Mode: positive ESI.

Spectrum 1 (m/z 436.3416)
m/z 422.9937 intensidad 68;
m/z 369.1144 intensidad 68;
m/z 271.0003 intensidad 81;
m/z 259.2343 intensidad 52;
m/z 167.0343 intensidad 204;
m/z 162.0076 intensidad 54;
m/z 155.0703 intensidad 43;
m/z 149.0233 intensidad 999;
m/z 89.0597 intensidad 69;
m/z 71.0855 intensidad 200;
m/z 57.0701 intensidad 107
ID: C26H46NO4+; most likely C26H42O4 as [M+NH4]+. No structure assigned. Likely class: Benzene and substituted derivatives. Confidence 0.90. Elutes at 1.3 min.
Candidates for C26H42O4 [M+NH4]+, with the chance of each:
- Dinonyl phthalate, CCCCCCCCCOC(=O)c1ccccc1C(=O)OCCCCCCCCC 11%
- Octyl decyl phthalate, CCCCCCCCCCOC(=O)c1ccccc1C(=O)OCCCCCCCC 5%
- 1-O-heptyl 2-O-undecyl benzene-1,2-dicarboxylate, CCCCCCCCCCCOC(=O)c1ccccc1C(=O)OCCCCCCC 4%
- bis(2-ethylheptyl) benzene-1,2-dicarboxylate, CCCCCC(CC)COC(=O)c1ccccc1C(=O)OCC(CC)CCCCC 3%
- something else 77%
Peak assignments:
- m/z 57.0701 C4H9+
- m/z 71.0855 C5H11+
- m/z 149.0233 C8H5O3+
- m/z 155.0703 C8H11O3+
- m/z 167.0343 C8H7O4+

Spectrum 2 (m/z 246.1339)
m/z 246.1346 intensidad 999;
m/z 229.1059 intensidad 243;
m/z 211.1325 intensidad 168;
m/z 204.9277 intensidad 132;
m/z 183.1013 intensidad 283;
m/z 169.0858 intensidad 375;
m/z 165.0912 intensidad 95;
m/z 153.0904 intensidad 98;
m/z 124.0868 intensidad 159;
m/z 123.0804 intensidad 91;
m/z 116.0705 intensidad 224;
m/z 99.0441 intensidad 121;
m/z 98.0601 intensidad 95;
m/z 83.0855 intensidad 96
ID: Composition C11H20NO5+; not identified further. Confidence 0.99. Elutes at 2.6 min.
Peak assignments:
- m/z 83.0855 C6H11+ (loss of C5H9NO5)
- m/z 99.0441 C5H7O2+ (loss of C6H13NO3)
- m/z 123.0804 C8H11O+ (loss of C3H9NO4)
- m/z 153.0904 C9H13O2+ (loss of C2H7NO3)
- m/z 165.0912 C10H13O2+ (loss of CH7NO3)
- m/z 169.0858 C9H13O3+ (loss of C2H7NO2)
- m/z 183.1013 C10H15O3+ (loss of CH5NO2)
- m/z 229.1059 C11H17O5+ (loss of NH3)
- m/z 246.1346 precursor

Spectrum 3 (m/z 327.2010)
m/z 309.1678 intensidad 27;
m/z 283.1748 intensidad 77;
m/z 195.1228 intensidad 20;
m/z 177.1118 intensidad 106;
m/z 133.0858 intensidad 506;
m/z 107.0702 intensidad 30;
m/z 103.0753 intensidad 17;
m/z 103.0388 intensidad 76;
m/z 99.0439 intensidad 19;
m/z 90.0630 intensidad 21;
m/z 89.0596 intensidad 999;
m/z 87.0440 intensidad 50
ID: Best structure, with high confidence: heptaethylene glycol, OCCOCCOCCOCCOCCOCCOCCO (C14H30O8, [M+H]+). Confidence 0.98. Elutes at 1.8 min.
Candidates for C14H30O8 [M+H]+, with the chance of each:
- heptaethylene glycol, OCCOCCOCCOCCOCCOCCOCCO 98%
- something else 2%
Peak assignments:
- m/z 87.0440 C4H7O2+
- m/z 89.0596 C4H9O2+
- m/z 103.0388 C4H7O3+
- m/z 133.0858 C6H13O3+ (loss of C8H18O5)
- m/z 177.1118 C8H17O4+ (loss of C6H14O4)
- m/z 283.1748 C12H27O7+ (loss of C2H4O)

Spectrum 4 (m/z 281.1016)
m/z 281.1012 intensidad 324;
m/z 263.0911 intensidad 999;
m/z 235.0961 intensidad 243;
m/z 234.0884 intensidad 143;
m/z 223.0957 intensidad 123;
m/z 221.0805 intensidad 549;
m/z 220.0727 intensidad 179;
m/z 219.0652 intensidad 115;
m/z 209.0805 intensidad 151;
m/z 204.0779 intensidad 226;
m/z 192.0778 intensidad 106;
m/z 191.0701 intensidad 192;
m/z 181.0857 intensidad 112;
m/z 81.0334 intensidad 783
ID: Composition C14H17O6+; not identified further. Confidence 0.99. Elutes at 2.3 min.
Peak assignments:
- m/z 81.0334 C5H5O+
- m/z 181.0857 C10H13O3+ (loss of C4H4O3)
- m/z 191.0701 C11H11O3+ (loss of C3H6O3)
- m/z 192.0778 C11H12O3+•
- m/z 204.0779 C12H12O3+•
- m/z 209.0805 C11H13O4+ (loss of C3H4O2)
- m/z 219.0652 C12H11O4+ (loss of C2H6O2)
- m/z 220.0727 C12H12O4+•
- m/z 221.0805 C12H13O4+ (loss of C2H4O2)
- m/z 223.0957 C12H15O4+ (loss of C2H2O2)
- m/z 234.0884 C13H14O4+•
- m/z 235.0961 C13H15O4+ (loss of CH2O2)
- m/z 263.0911 C14H15O5+ (loss of H2O)
- m/z 281.1012 precursor

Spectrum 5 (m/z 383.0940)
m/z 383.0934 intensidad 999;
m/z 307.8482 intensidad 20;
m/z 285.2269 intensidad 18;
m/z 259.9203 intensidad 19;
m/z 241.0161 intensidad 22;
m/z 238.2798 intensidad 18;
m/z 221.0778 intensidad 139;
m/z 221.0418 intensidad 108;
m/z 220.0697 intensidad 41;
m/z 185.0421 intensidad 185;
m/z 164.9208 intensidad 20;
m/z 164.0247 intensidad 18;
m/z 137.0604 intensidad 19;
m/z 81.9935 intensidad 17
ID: C15H20NaO10+; most likely C15H20O10 as [M+Na]+. No structure assigned. Confidence 0.95. Elutes at 0.9 min.
Candidates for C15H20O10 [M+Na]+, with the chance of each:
- Benzoic acid + 1O, 2MeO, O-Hex, COc1cc(C(=O)OC2OC(CO)C(O)C(O)C2O)cc(OC)c1O 11%
- Glucosyringic acid, COc1cc(C(=O)O)cc(OC)c1OC1OC(CO)C(O)C(O)C1O 9%
- COc1cc(C(=O)OC2OC(CO)C(O)C(O)C2O)cc(O)c1OC 3%
- something else 77%
Peak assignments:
- m/z 137.0604 C8H9O2+
- m/z 185.0421 C6H10NaO5+ (loss of C9H10O5)
- m/z 220.0697 C10H13NaO4+•
- m/z 221.0418 C9H10NaO5+ (loss of C6H10O5)
- m/z 221.0778 C10H14NaO4+ (loss of C5H6O6)
- m/z 241.0161 C4H10NaO10+ (loss of C11H10)
- m/z 383.0934 precursor

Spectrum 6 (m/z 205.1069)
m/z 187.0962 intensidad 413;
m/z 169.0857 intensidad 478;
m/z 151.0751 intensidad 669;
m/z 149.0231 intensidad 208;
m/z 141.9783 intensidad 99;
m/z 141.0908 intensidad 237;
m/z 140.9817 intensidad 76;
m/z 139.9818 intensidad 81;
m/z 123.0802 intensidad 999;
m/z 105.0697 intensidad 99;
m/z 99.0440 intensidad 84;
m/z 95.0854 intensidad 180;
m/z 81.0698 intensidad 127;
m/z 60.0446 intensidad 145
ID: C9H17O5+; most likely C9H16O5 as [M+H]+. No structure assigned. Confidence 0.99. Elutes at 1.3 min.
Peak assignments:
- m/z 81.0698 C6H9+ (loss of C3H8O5)
- m/z 95.0854 C7H11+ (loss of C2H6O5)
- m/z 99.0440 C5H7O2+ (loss of C4H10O3)
- m/z 105.0697 C8H9+ (loss of CH8O5)
- m/z 123.0802 C8H11O+ (loss of CH6O4)
- m/z 141.0908 C8H13O2+ (loss of CH2O2 + H2O)
- m/z 151.0751 C9H11O2+ (loss of 3 H2O)
- m/z 169.0857 C9H13O3+ (loss of 2 H2O)
- m/z 187.0962 C9H15O4+ (loss of H2O)

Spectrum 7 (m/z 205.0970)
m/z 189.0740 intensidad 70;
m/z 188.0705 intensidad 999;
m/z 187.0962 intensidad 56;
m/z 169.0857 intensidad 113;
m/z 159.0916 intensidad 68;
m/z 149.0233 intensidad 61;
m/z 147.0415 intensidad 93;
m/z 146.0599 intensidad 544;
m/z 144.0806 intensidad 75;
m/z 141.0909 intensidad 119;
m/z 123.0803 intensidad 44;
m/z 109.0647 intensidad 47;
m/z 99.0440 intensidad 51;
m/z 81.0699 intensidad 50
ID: [M+H]+ of C11H12N2O2. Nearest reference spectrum Tryptophan, NC(Cc1c[nH]c2ccccc12)C(=O)O; the fit is partial, so an isomer is as likely. Could also be O=C(O)CNCc1c[nH]c2ccccc12. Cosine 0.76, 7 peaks. Elutes at 0.8 min.
Peak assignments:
- m/z 144.0806 C10H10N+ (loss of CH3NO2)
- m/z 146.0599 C9H8NO+ (loss of C2H5NO)
- m/z 159.0916 C10H11N2+ (loss of CH2O2)
- m/z 188.0705 C11H10NO2+ (loss of NH3)

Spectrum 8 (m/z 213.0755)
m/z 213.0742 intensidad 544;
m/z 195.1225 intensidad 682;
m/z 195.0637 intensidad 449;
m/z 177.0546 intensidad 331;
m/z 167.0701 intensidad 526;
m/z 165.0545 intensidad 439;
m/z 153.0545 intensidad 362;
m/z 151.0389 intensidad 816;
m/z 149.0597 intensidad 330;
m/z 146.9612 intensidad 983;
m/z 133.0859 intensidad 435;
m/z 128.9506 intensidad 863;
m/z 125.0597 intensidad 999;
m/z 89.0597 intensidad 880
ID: C10H13O5+; most likely C10H12O5 as [M+H]+. No structure assigned. Confidence 0.98. Elutes at 0.5 min.
Peak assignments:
- m/z 89.0597 C4H9O2+ (loss of C6H4O3)
- m/z 125.0597 C7H9O2+ (loss of C3H4O3)
- m/z 149.0597 C9H9O2+ (loss of CH2O2 + H2O)
- m/z 151.0389 C8H7O3+ (loss of C2H6O2)
- m/z 153.0545 C8H9O3+ (loss of C2H4O2)
- m/z 165.0545 C9H9O3+ (loss of CH4O2)
- m/z 167.0701 C9H11O3+ (loss of CH2O2)
- m/z 177.0546 C10H9O3+ (loss of 2 H2O)
- m/z 213.0742 precursor

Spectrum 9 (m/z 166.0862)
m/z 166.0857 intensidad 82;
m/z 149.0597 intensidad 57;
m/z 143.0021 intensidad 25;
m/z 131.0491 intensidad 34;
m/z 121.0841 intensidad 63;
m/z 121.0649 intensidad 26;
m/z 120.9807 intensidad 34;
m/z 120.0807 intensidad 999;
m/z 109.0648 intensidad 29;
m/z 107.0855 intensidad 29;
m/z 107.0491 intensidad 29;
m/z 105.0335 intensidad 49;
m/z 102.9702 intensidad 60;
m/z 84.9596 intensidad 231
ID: Composition C9H12NO2+; not identified further. Confidence 1.00. Elutes at 0.6 min.
Peak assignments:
- m/z 105.0335 C7H5O+ (loss of C2H7NO)
- m/z 120.0807 C8H10N+ (loss of CH2O2)
- m/z 149.0597 C9H9O2+ (loss of NH3)
- m/z 166.0857 precursor

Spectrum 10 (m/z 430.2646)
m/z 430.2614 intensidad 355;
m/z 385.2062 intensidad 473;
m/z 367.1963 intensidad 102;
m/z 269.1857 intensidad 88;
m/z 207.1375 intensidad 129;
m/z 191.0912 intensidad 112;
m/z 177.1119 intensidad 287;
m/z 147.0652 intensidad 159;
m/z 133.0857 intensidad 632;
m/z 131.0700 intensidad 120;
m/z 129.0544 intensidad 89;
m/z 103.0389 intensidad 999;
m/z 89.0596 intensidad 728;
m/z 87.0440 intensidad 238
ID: C18H40NO10+; most likely C18H36O10 as [M+NH4]+. No structure assigned. Confidence 0.93. Elutes at 2.6 min.
Candidates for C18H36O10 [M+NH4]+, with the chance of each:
- CCOC(=O)COCCOCCOCCOCCOCCOCCOCCO 35%
- COC(=O)CCOCCOCCOCCOCCOCCOCCOCCO 13%
- something else 52%
Peak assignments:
- m/z 87.0440 C4H7O2+
- m/z 89.0596 C4H9O2+
- m/z 103.0389 C4H7O3+
- m/z 129.0544 C6H9O3+
- m/z 131.0700 C6H11O3+
- m/z 133.0857 C6H13O3+
- m/z 147.0652 C6H11O4+
- m/z 177.1119 C8H17O4+
- m/z 191.0912 C8H15O5+
- m/z 207.1375 C13H19O2+
- m/z 367.1963 C16H31O9+ (loss of C2H9NO)
- m/z 385.2062 C16H33O10+ (loss of C2H7N)
- m/z 430.2614 precursor

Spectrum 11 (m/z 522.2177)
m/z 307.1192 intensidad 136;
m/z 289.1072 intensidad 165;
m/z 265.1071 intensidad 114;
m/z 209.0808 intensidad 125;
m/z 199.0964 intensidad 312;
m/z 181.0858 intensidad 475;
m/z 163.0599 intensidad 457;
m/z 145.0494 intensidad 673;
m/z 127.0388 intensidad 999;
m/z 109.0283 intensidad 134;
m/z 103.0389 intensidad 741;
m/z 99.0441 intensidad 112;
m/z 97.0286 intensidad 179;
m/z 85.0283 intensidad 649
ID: C22H36NO13+; most likely C22H32O13 as [M+NH4]+. No structure assigned. Confidence 0.99. Elutes at 2.6 min.
Peak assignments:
- m/z 85.0283 C4H5O2+
- m/z 97.0286 C5H5O2+
- m/z 99.0441 C5H7O2+
- m/z 103.0389 C4H7O3+
- m/z 109.0283 C6H5O2+
- m/z 127.0388 C6H7O3+
- m/z 145.0494 C6H9O4+
- m/z 163.0599 C6H11O5+
- m/z 181.0858 C10H13O3+
- m/z 199.0964 C10H15O4+
- m/z 209.0808 C11H13O4+
- m/z 265.1071 C14H17O5+

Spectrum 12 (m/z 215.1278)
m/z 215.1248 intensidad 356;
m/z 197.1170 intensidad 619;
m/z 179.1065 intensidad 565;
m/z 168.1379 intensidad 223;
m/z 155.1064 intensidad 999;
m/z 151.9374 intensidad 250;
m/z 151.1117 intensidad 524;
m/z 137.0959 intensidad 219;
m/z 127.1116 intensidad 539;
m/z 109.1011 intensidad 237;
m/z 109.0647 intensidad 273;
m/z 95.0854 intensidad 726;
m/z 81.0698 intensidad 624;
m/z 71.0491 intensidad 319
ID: Composition C11H19O4+; not identified further. Confidence 1.00. Elutes at 2.6 min.
Peak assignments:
- m/z 71.0491 C4H7O+ (loss of C7H12O3)
- m/z 81.0698 C6H9+ (loss of C5H10O4)
- m/z 95.0854 C7H11+ (loss of C4H8O4)
- m/z 109.0647 C7H9O+ (loss of C4H10O3)
- m/z 109.1011 C8H13+ (loss of C3H6O4)
- m/z 127.1116 C8H15O+ (loss of C3H4O3)
- m/z 137.0959 C9H13O+ (loss of C2H6O3)
- m/z 151.1117 C10H15O+ (loss of CH2O2 + H2O)
- m/z 155.1064 C9H15O2+ (loss of C2H4O2)
- m/z 179.1065 C11H15O2+ (loss of 2 H2O)
- m/z 197.1170 C11H17O3+ (loss of H2O)

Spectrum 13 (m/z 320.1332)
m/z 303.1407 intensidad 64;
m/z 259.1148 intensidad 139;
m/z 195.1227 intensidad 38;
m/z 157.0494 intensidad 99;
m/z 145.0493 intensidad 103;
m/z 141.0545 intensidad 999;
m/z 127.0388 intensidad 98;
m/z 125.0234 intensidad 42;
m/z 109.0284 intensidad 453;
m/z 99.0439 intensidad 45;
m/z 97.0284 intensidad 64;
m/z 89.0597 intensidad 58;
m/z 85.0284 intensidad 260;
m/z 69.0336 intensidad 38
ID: C13H22NO8+; most likely C13H18O8 as [M+NH4]+. No structure assigned. Confidence 0.98. Elutes at 0.5 min.
Candidates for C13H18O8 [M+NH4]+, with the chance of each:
- Methoxybenzenediol + O-Hex, COc1cc(O)ccc1OC1OC(CO)C(O)C(O)C1O 26%
- COc1cc(O)cc(OC2OC(CO)C(O)C(O)C2O)c1 13%
- Tachioside, COc1cc(OC2OC(CO)C(O)C(O)C2O)ccc1O 12%
- COc1ccc(O)c(OC2OC(CO)C(O)C(O)C2O)c1 7%
- COc1c(O)cccc1OC1OC(CO)C(O)C(O)C1O 6%
- something else 36%
Peak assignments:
- m/z 85.0284 C4H5O2+
- m/z 89.0597 C4H9O2+
- m/z 97.0284 C5H5O2+
- m/z 99.0439 C5H7O2+
- m/z 109.0284 C6H5O2+
- m/z 125.0234 C6H5O3+ (loss of C7H17NO5)
- m/z 127.0388 C6H7O3+ (loss of C7H15NO5)
- m/z 141.0545 C7H9O3+ (loss of C6H13NO5)
- m/z 145.0493 C6H9O4+ (loss of C7H13NO4)
- m/z 157.0494 C7H9O4+ (loss of C6H13NO4)

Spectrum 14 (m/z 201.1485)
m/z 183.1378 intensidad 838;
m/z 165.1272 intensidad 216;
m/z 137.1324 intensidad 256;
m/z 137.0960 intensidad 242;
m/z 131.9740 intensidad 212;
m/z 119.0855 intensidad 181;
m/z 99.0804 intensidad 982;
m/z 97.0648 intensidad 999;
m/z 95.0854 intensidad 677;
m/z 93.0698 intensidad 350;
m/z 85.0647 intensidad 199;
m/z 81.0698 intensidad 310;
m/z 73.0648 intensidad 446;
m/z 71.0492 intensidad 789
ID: Composition C11H21O3+; not identified further. Confidence 1.00. Elutes at 2.4 min.
Peak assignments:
- m/z 71.0492 C4H7O+ (loss of C7H14O2)
- m/z 73.0648 C4H9O+ (loss of C7H12O2)
- m/z 81.0698 C6H9+ (loss of C5H12O3)
- m/z 85.0647 C5H9O+ (loss of C6H12O2)
- m/z 93.0698 C7H9+ (loss of C4H12O3)
- m/z 95.0854 C7H11+ (loss of C4H10O3)
- m/z 97.0648 C6H9O+ (loss of C5H12O2)
- m/z 99.0804 C6H11O+ (loss of C5H10O2)
- m/z 119.0855 C9H11+ (loss of C2H10O3)
- m/z 137.0960 C9H13O+ (loss of C2H8O2)
- m/z 137.1324 C10H17+ (loss of CH2O2 + H2O)
- m/z 165.1272 C11H17O+ (loss of 2 H2O)
- m/z 183.1378 C11H19O2+ (loss of H2O)

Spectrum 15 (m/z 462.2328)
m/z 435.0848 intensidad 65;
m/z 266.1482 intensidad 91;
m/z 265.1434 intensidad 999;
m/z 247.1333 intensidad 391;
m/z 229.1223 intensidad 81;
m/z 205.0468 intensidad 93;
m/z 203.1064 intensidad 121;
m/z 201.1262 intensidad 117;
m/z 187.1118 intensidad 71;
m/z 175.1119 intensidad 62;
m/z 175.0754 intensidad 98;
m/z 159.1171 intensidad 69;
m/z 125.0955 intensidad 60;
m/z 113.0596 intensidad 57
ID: C21H36NO10+; most likely C21H32O10 as [M+NH4]+. No structure assigned. Confidence 0.94. Elutes at 0.8 min.
Candidates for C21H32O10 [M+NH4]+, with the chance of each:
- dihydrophaseic acid 4-O-glucoside, CC(C=CC1(O)C2(C)COC1(C)CC(OC1OC(CO)C(O)C(O)C1O)C2)=CC(=O)O 26%
- CC1C2(OC3OC(CO)C(O)C(O)C3O)CC34CC(=O)OC3(CC(O)C4C)C1(C)CO2 5%
- something else 69%
Peak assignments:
- m/z 113.0596 C6H9O2+
- m/z 125.0955 C8H13O+
- m/z 159.1171 C12H15+
- m/z 175.0754 C11H11O2+
- m/z 175.1119 C12H15O+
- m/z 187.1118 C13H15O+
- m/z 203.1064 C13H15O2+
- m/z 229.1223 C15H17O2+
- m/z 247.1333 C15H19O3+
- m/z 265.1434 C15H21O4+ (loss of C6H15NO6)

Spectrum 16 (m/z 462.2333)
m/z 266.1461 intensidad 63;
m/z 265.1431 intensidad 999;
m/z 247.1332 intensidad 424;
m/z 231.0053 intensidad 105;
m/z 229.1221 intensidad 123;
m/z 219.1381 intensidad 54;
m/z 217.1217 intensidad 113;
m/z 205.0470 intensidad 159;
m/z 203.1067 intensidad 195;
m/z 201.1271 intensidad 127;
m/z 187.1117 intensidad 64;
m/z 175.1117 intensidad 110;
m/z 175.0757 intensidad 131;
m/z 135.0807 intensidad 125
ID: C21H36NO10+; most likely C21H32O10 as [M+NH4]+. No structure assigned. Confidence 0.97. Elutes at 1.5 min.
Candidates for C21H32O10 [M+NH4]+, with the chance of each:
- dihydrophaseic acid 4-O-glucoside, CC(C=CC1(O)C2(C)COC1(C)CC(OC1OC(CO)C(O)C(O)C1O)C2)=CC(=O)O 27%
- CC1C2(OC3OC(CO)C(O)C(O)C3O)CC34CC(=O)OC3(CC(O)C4C)C1(C)CO2 5%
- something else 68%
Peak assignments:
- m/z 135.0807 C9H11O+
- m/z 175.0757 C11H11O2+
- m/z 175.1117 C12H15O+
- m/z 187.1117 C13H15O+
- m/z 201.1271 C14H17O+
- m/z 203.1067 C13H15O2+
- m/z 217.1217 C14H17O2+
- m/z 219.1381 C14H19O2+
- m/z 229.1221 C15H17O2+
- m/z 247.1332 C15H19O3+
- m/z 265.1431 C15H21O4+ (loss of C6H15NO6)

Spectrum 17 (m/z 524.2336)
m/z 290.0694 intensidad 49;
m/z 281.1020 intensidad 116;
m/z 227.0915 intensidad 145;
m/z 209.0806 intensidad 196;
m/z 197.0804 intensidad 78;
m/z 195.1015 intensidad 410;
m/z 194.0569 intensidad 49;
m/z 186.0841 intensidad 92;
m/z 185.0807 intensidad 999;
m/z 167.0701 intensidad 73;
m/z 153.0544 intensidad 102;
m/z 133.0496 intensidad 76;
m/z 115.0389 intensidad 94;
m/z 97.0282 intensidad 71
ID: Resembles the [M+NH4]+ spectrum of Kelampayoside A (COc1cc(OC2OC(COC3OCC(O)(CO)C3O)C(O)C(O)C2O)cc(OC)c1OC, m/z 496.2025); the precursor differs by +C2H4. Ion C22H38NO13+, neutral C22H34O13. The link is tentative. Elutes at 2.3 min.
Peak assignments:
- m/z 97.0282 C5H5O2+
- m/z 115.0389 C5H7O3+
- m/z 133.0496 C5H9O4+
- m/z 153.0544 C8H9O3+
- m/z 167.0701 C9H11O3+
- m/z 185.0807 C9H13O4+
- m/z 195.1015 C11H15O3+
- m/z 197.0804 C10H13O4+
- m/z 209.0806 C11H13O4+
- m/z 227.0915 C11H15O5+
- m/z 281.1020 C14H17O6+

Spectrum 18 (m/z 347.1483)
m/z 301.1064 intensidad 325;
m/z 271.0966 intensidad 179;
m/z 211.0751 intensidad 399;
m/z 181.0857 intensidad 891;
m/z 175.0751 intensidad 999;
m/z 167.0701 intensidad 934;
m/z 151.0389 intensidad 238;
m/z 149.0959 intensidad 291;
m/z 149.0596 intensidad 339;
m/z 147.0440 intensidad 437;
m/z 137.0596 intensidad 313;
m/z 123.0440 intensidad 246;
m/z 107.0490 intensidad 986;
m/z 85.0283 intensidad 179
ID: Composition C19H23O6+; not identified further. Confidence 1.00. Elutes at 2.7 min.
Peak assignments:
- m/z 85.0283 C4H5O2+
- m/z 107.0490 C7H7O+
- m/z 123.0440 C7H7O2+
- m/z 137.0596 C8H9O2+
- m/z 147.0440 C9H7O2+
- m/z 149.0596 C9H9O2+ (loss of C10H14O4)
- m/z 149.0959 C10H13O+ (loss of C9H10O5)
- m/z 151.0389 C8H7O3+ (loss of C11H16O3)
- m/z 167.0701 C9H11O3+ (loss of C10H12O3)
- m/z 175.0751 C11H11O2+ (loss of C8H12O4)
- m/z 181.0857 C10H13O3+ (loss of C9H10O3)
- m/z 211.0751 C14H11O2+ (loss of C5H12O4)
- m/z 271.0966 C16H15O4+ (loss of C3H8O2)
- m/z 301.1064 C17H17O5+ (loss of C2H6O)

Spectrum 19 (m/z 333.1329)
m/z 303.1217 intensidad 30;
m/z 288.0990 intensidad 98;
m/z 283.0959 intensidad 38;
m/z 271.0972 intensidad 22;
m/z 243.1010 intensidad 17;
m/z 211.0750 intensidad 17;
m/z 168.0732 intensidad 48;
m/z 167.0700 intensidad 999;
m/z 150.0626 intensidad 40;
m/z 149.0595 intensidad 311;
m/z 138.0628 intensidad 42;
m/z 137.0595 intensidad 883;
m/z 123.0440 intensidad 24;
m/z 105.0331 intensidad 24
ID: Composition C18H21O6+; not identified further. Confidence 1.00. Elutes at 2.1 min.
Peak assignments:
- m/z 137.0595 C8H9O2+ (loss of C10H12O4)
- m/z 149.0595 C9H9O2+ (loss of C9H12O4)
- m/z 167.0700 C9H11O3+ (loss of C9H10O3)

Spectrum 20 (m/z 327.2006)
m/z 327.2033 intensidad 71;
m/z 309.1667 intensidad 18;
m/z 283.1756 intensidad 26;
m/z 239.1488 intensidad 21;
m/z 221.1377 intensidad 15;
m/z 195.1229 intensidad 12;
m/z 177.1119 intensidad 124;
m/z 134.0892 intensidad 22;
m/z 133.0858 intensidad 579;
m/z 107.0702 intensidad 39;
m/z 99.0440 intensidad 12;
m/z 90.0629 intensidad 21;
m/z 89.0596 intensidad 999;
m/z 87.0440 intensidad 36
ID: Composition C14H31O8+; not identified further. Confidence 1.00. Elutes at 2.2 min.
Peak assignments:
- m/z 89.0596 C4H9O2+
- m/z 133.0858 C6H13O3+ (loss of C8H18O5)
- m/z 177.1119 C8H17O4+ (loss of C6H14O4)
- m/z 327.2033 precursor

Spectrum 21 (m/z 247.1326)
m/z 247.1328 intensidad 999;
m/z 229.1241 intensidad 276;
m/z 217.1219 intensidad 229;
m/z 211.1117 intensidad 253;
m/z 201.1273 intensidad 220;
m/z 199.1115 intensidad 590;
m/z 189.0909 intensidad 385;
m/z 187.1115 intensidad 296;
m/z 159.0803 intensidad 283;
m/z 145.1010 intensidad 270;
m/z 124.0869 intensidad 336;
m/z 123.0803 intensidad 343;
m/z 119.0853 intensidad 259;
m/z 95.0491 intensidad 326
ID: Composition C15H19O3+; not identified further. Confidence 1.00. Elutes at 2.8 min.
Peak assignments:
- m/z 95.0491 C6H7O+ (loss of C9H12O2)
- m/z 119.0853 C9H11+ (loss of C6H8O3)
- m/z 123.0803 C8H11O+ (loss of C7H8O2)
- m/z 145.1010 C11H13+ (loss of C4H6O3)
- m/z 159.0803 C11H11O+ (loss of C4H8O2)
- m/z 187.1115 C13H15O+ (loss of C2H4O2)
- m/z 189.0909 C12H13O2+ (loss of C3H6O)
- m/z 199.1115 C14H15O+ (loss of CH4O2)
- m/z 201.1273 C14H17O+ (loss of CH2O2)
- m/z 211.1117 C15H15O+ (loss of 2 H2O)
- m/z 217.1219 C14H17O2+ (loss of CH2O)
- m/z 247.1328 precursor

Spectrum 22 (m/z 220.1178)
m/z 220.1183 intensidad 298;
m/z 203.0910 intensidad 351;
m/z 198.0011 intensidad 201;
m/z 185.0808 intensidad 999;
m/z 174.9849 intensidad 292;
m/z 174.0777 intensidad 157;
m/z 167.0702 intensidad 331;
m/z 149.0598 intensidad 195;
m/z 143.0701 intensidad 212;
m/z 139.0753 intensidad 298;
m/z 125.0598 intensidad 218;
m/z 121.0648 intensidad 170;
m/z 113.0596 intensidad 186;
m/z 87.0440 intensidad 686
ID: Composition C9H18NO5+; not identified further. Confidence 1.00. Elutes at 0.7 min.
Peak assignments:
- m/z 87.0440 C4H7O2+ (loss of C5H11NO3)
- m/z 113.0596 C6H9O2+ (loss of C3H9NO3)
- m/z 121.0648 C8H9O+ (loss of CH9NO4)
- m/z 125.0598 C7H9O2+ (loss of C2H9NO3)
- m/z 139.0753 C8H11O2+ (loss of CH7NO3)
- m/z 143.0701 C7H11O3+ (loss of C2H7NO2)
- m/z 149.0598 C9H9O2+ (loss of H9NO3)
- m/z 167.0702 C9H11O3+ (loss of 2 H2O + NH3)
- m/z 185.0808 C9H13O4+ (loss of H2O + NH3)
- m/z 203.0910 C9H15O5+ (loss of NH3)
- m/z 220.1183 precursor

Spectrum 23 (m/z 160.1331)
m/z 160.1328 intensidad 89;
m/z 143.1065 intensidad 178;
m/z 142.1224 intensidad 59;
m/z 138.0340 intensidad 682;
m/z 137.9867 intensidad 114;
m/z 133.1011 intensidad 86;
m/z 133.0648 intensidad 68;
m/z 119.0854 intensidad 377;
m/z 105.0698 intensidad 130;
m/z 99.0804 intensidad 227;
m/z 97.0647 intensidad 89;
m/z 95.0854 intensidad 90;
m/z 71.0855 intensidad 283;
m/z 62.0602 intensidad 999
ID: Composition C8H18NO2+; not identified further. Confidence 1.00. Elutes at 2.6 min.
Peak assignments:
- m/z 62.0602 C2H8NO+ (loss of C6H10O)
- m/z 71.0855 C5H11+ (loss of C3H7NO2)
- m/z 95.0854 C7H11+ (loss of CH7NO2)
- m/z 97.0647 C6H9O+ (loss of C2H9NO)
- m/z 99.0804 C6H11O+ (loss of C2H7NO)
- m/z 142.1224 C8H16NO+ (loss of H2O)
- m/z 143.1065 C8H15O2+ (loss of NH3)
- m/z 160.1328 precursor

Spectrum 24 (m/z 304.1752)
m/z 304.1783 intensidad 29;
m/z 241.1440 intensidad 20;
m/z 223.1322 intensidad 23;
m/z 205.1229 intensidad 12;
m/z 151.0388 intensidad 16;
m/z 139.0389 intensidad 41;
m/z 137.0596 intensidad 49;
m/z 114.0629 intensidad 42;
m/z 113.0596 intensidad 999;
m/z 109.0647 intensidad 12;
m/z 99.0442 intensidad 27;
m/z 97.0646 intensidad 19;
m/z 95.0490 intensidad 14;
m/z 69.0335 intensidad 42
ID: Composition C14H26NO6+; not identified further. Confidence 0.99. Elutes at 2.5 min.
Peak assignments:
- m/z 69.0335 C4H5O+
- m/z 113.0596 C6H9O2+ (loss of C8H17NO4)
- m/z 137.0596 C8H9O2+ (loss of C6H17NO4)
- m/z 139.0389 C7H7O3+ (loss of C7H19NO3)
- m/z 304.1783 precursor

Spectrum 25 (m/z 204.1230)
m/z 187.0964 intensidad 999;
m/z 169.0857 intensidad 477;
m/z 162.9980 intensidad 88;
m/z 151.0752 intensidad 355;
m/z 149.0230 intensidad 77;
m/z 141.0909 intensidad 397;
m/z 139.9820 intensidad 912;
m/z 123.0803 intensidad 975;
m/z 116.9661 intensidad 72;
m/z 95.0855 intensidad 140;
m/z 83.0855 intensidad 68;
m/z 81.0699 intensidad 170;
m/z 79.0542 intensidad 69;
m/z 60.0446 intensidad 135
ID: C9H18NO4+; most likely C9H14O4 as [M+NH4]+. No structure assigned. Confidence 0.98. Elutes at 2.2 min.
Peak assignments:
- m/z 79.0542 C6H7+ (loss of C3H11NO4)
- m/z 81.0699 C6H9+ (loss of C3H9NO4)
- m/z 83.0855 C6H11+ (loss of C3H7NO4)
- m/z 95.0855 C7H11+ (loss of C2H7NO4)
- m/z 123.0803 C8H11O+ (loss of CH7NO3)
- m/z 141.0909 C8H13O2+ (loss of CH5NO2)
- m/z 151.0752 C9H11O2+ (loss of 2 H2O + NH3)
- m/z 169.0857 C9H13O3+ (loss of H2O + NH3)
- m/z 187.0964 C9H15O4+ (loss of NH3)

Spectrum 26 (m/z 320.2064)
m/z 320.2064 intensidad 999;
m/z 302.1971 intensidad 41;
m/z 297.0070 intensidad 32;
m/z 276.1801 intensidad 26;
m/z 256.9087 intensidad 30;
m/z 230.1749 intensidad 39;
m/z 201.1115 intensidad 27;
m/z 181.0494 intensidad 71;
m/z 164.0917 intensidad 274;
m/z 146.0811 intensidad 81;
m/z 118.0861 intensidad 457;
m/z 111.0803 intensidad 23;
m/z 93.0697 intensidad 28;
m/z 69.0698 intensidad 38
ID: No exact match. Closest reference: 3-hydroxynonanoyl threonine, CCCCCCC(O)CC(=O)NC(C(=O)O)C(C)O ([M+H]+ 276.1805), shifted by +44.0262 (+C2H4O). That gives C15H29NO6 ([M+H]+). The formula is firmer than the structure. Elutes at 2.3 min.
Peak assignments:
- m/z 69.0698 C5H9+
- m/z 93.0697 C7H9+
- m/z 111.0803 C7H11O+
- m/z 118.0861 C5H12NO2+
- m/z 146.0811 C6H12NO3+ (loss of C9H18O3)
- m/z 164.0917 C6H14NO4+ (loss of C9H16O2)
- m/z 230.1749 C12H24NO3+ (loss of C3H6O3)
- m/z 276.1801 C13H26NO5+ (loss of C2H4O)
- m/z 320.2064 precursor

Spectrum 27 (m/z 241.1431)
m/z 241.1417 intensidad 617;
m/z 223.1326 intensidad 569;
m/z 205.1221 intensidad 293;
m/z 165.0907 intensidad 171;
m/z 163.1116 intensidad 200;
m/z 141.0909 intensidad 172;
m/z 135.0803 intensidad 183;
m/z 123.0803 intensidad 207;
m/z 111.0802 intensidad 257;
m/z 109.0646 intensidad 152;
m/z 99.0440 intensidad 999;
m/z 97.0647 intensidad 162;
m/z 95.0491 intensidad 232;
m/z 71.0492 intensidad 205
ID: Composition C13H21O4+; not identified further. Confidence 0.99. Elutes at 2.6 min.
Candidates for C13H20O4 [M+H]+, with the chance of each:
- tridecane-2,5,8,11-tetrone, CCC(=O)CCC(=O)CCC(=O)CCC(C)=O 10%
- tridecane-2,5,8,12-tetrone, CC(=O)CCCC(=O)CCC(=O)CCC(C)=O 6%
- tridecane-2,5,9,12-tetrone, CC(=O)CCC(=O)CCCC(=O)CCC(C)=O 6%
- something else 78%
Peak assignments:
- m/z 71.0492 C4H7O+ (loss of C9H14O3)
- m/z 95.0491 C6H7O+ (loss of C7H14O3)
- m/z 97.0647 C6H9O+ (loss of C7H12O3)
- m/z 99.0440 C5H7O2+ (loss of C8H14O2)
- m/z 109.0646 C7H9O+ (loss of C6H12O3)
- m/z 111.0802 C7H11O+ (loss of C6H10O3)
- m/z 123.0803 C8H11O+ (loss of C5H10O3)
- m/z 135.0803 C9H11O+ (loss of C4H10O3)
- m/z 141.0909 C8H13O2+ (loss of C5H8O2)
- m/z 163.1116 C11H15O+ (loss of C2H6O3)
- m/z 165.0907 C10H13O2+ (loss of C3H8O2)
- m/z 205.1221 C13H17O2+ (loss of 2 H2O)
- m/z 223.1326 C13H19O3+ (loss of H2O)
- m/z 241.1417 precursor

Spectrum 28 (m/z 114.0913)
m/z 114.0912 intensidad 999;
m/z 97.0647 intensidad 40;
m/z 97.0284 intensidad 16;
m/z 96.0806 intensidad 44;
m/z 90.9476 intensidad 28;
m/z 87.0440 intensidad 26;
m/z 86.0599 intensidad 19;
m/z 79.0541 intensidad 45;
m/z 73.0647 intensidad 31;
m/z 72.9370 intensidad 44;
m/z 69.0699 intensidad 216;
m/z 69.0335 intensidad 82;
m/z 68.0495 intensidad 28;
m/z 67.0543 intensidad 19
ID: Composition C6H12NO+; not identified further. Confidence 1.00. Elutes at 1.3 min.
Peak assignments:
- m/z 67.0543 C5H7+ (loss of CH5NO)
- m/z 68.0495 C4H6N+ (loss of C2H6O)
- m/z 69.0335 C4H5O+ (loss of C2H7N)
- m/z 69.0699 C5H9+ (loss of CH3NO)
- m/z 73.0647 C4H9O+ (loss of C2H3N)
- m/z 79.0541 C6H7+ (loss of H2O + NH3)
- m/z 86.0599 C4H8NO+ (loss of C2H4)
- m/z 96.0806 C6H10N+ (loss of H2O)
- m/z 97.0647 C6H9O+ (loss of NH3)
- m/z 114.0912 precursor

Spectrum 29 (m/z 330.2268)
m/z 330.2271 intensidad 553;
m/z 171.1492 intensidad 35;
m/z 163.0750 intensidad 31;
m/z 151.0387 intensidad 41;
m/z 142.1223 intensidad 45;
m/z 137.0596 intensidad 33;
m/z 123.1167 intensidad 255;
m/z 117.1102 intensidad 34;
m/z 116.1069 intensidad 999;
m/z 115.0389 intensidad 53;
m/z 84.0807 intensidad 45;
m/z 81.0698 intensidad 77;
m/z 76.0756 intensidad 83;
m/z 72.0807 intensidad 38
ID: C17H32NO5+; most likely C17H31NO5 as [M+H]+. No structure assigned. Confidence 0.94. Elutes at 2.8 min.
Candidates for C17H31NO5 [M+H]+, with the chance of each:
- COCCN1C(C)(C)CC(OC(=O)CCCC(=O)O)CC1(C)C (in silico) 9%
- COCCN1C(C)(C)CC(OC(=O)CCC(=O)OC)CC1(C)C (in silico) 6%
- something else 85%
Peak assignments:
- m/z 76.0756 C3H10NO+
- m/z 81.0698 C6H9+
- m/z 84.0807 C5H10N+
- m/z 115.0389 C5H7O3+
- m/z 116.1069 C6H14NO+
- m/z 123.1167 C9H15+
- m/z 142.1223 C8H16NO+ (loss of C9H16O4)
- m/z 151.0387 C8H7O3+ (loss of C9H25NO2)
- m/z 330.2271 precursor

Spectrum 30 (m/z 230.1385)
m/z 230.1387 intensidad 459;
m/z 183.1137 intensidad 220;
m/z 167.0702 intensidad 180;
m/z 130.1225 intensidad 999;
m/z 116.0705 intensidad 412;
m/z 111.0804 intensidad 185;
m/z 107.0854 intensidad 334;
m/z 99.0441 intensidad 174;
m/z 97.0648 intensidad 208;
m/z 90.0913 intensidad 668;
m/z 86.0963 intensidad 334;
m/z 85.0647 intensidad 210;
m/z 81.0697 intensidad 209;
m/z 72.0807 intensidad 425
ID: Composition C11H20NO4+; not identified further. Confidence 0.99. Elutes at 0.9 min.
Peak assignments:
- m/z 81.0697 C6H9+ (loss of C5H11NO4)
- m/z 85.0647 C5H9O+ (loss of C6H11NO3)
- m/z 97.0648 C6H9O+ (loss of C5H11NO3)
- m/z 99.0441 C5H7O2+ (loss of C6H13NO2)
- m/z 107.0854 C8H11+ (loss of C3H9NO4)
- m/z 111.0804 C7H11O+ (loss of C4H9NO3)
- m/z 167.0702 C9H11O3+ (loss of C2H9NO)
- m/z 230.1387 precursor

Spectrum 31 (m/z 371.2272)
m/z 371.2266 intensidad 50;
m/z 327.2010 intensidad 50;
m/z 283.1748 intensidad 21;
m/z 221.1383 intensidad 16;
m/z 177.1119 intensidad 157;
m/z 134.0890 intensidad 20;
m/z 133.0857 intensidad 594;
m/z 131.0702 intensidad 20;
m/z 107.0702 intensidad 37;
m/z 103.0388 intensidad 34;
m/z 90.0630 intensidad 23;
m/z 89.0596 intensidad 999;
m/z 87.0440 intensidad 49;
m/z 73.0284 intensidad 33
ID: Composition C16H35O9+; not identified further. Likely class: Organooxygen compounds. Confidence 0.99. Elutes at 2.5 min.
Peak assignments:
- m/z 87.0440 C4H7O2+
- m/z 89.0596 C4H9O2+
- m/z 133.0857 C6H13O3+
- m/z 177.1119 C8H17O4+ (loss of C8H18O5)
- m/z 327.2010 C14H31O8+ (loss of C2H4O)
- m/z 371.2266 precursor

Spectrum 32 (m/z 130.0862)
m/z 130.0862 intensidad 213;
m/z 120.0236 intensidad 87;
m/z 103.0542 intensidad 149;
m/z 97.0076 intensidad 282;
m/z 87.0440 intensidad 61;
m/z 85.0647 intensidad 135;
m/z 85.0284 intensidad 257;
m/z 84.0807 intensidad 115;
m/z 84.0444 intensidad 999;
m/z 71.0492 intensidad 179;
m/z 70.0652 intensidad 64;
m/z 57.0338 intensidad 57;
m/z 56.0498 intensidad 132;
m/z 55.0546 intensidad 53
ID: Composition C6H12NO2+; not identified further. Confidence 1.00. Elutes at 0.5 min.
Peak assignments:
- m/z 55.0546 C4H7+ (loss of C2H5NO2)
- m/z 56.0498 C3H6N+ (loss of C3H6O2)
- m/z 57.0338 C3H5O+ (loss of C3H7NO)
- m/z 70.0652 C4H8N+ (loss of C2H4O2)
- m/z 71.0492 C4H7O+ (loss of C2H5NO)
- m/z 84.0444 C4H6NO+ (loss of C2H6O)
- m/z 84.0807 C5H10N+ (loss of CH2O2)
- m/z 85.0284 C4H5O2+ (loss of C2H7N)
- m/z 85.0647 C5H9O+ (loss of CH3NO)
- m/z 87.0440 C4H7O2+ (loss of C2H5N)
- m/z 130.0862 precursor

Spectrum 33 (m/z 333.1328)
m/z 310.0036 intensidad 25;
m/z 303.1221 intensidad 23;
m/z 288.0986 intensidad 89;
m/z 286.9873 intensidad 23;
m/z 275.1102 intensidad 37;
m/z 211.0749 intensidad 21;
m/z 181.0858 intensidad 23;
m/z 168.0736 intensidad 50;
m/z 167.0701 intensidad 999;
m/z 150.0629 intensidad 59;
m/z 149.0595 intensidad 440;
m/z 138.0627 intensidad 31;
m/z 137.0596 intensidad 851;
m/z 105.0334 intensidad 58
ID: Composition C18H21O6+; not identified further. Confidence 1.00. Elutes at 1.7 min.
Peak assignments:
- m/z 105.0334 C7H5O+
- m/z 137.0596 C8H9O2+ (loss of C10H12O4)
- m/z 149.0595 C9H9O2+ (loss of C9H12O4)
- m/z 167.0701 C9H11O3+ (loss of C9H10O3)

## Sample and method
Source given for the study: built environment
Instrument: Q Exactive
Material: metal surface swab
Setting: teaching building
Method: C18 positive ESI Q Exactive Plus
Extract: 50% ethanol
Surface location: floor_addIfOfficeOrLab
Data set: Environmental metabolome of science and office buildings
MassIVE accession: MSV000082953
